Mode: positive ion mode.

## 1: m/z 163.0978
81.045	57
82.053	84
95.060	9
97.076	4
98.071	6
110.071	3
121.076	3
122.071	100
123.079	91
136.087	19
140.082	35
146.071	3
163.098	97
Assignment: Composition C8H11N4+; not identified further. tR 11.4 min.
Peak assignments: 81.045 C4H5N2+ (loss of C4H6N2); 95.060 C5H7N2+ (loss of C3H4N2); 98.071 C4H8N3+ (loss of C4H3N); 122.071 C6H8N3+ (loss of C2H3N); 123.079 C6H9N3+•; 136.087 C7H10N3+ (loss of HCN); 163.098 precursor

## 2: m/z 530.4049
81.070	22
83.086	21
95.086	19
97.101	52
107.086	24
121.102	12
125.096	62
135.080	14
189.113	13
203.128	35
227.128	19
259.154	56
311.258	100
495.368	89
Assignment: Likely formula C29H52O7 ([M+NH4]+, ion C29H56NO7+). Class: Glycerolipids. tR 11.5 min.
Peak assignments: 81.070 C6H9+; 83.086 C6H11+; 95.086 C7H11+; 97.101 C7H13+; 107.086 C8H11+; 121.102 C9H13+; 125.096 C8H13O+; 135.080 C9H11O+; 189.113 C9H17O4+; 203.128 C10H19O4+; 227.128 C12H19O4+; 259.154 C13H23O5+; 311.258 C19H35O3+; 495.368 C29H51O6+ (loss of H2O + NH3)

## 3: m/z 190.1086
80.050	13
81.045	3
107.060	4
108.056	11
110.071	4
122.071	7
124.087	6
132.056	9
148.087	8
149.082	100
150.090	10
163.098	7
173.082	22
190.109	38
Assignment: Composition C9H12N5+; not identified further. tR 11.5 min.
Peak assignments: 80.050 C5H6N+ (loss of C4H6N4); 107.060 C6H7N2+ (loss of C3H5N3); 108.056 C5H6N3+ (loss of C4H6N2); 110.071 C5H8N3+ (loss of C4H4N2); 122.071 C6H8N3+ (loss of C3H4N2); 124.087 C6H10N3+ (loss of C3H2N2); 132.056 C7H6N3+ (loss of C2H6N2); 148.087 C8H10N3+ (loss of CH2N2); 149.082 C7H9N4+ (loss of C2H3N); 163.098 C8H11N4+ (loss of HCN); 173.082 C9H9N4+ (loss of NH3); 190.109 precursor

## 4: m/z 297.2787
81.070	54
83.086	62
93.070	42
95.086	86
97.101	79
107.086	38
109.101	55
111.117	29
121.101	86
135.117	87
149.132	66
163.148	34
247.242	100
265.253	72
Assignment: Composition C19H37O2+; not identified further. Class: Fatty Acyls. tR 11.6 min.
Peak assignments: 81.070 C6H9+; 83.086 C6H11+; 93.070 C7H9+; 95.086 C7H11+; 97.101 C7H13+; 107.086 C8H11+ (loss of C11H26O2); 109.101 C8H13+ (loss of C11H24O2); 111.117 C8H15+ (loss of C11H22O2); 121.101 C9H13+ (loss of C10H24O2); 135.117 C10H15+ (loss of C9H22O2); 149.132 C11H17+ (loss of C8H20O2); 163.148 C12H19+ (loss of C7H18O2); 247.242 C18H31+ (loss of CH6O2); 265.253 C18H33O+ (loss of CH4O)

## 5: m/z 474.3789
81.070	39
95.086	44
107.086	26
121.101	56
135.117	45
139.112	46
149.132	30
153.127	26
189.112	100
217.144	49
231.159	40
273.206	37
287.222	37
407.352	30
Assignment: Ion formula probably C26H52NO6+. tR 11.6 min.
Peak assignments: 81.070 C6H9+; 95.086 C7H11+; 107.086 C8H11+; 121.101 C9H13+; 135.117 C10H15+; 139.112 C9H15O+; 149.132 C11H17+; 153.127 C10H17O+; 189.112 C9H17O4+; 217.144 C11H21O4+; 231.159 C12H23O4+; 273.206 C15H29O4+; 287.222 C16H31O4+ (loss of C10H21NO2)

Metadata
Source given for the study: environmental samples
Material: algae extract 15% in marine DOM
Extract: PPL solid-phase extraction
Method: laboratory 1
Data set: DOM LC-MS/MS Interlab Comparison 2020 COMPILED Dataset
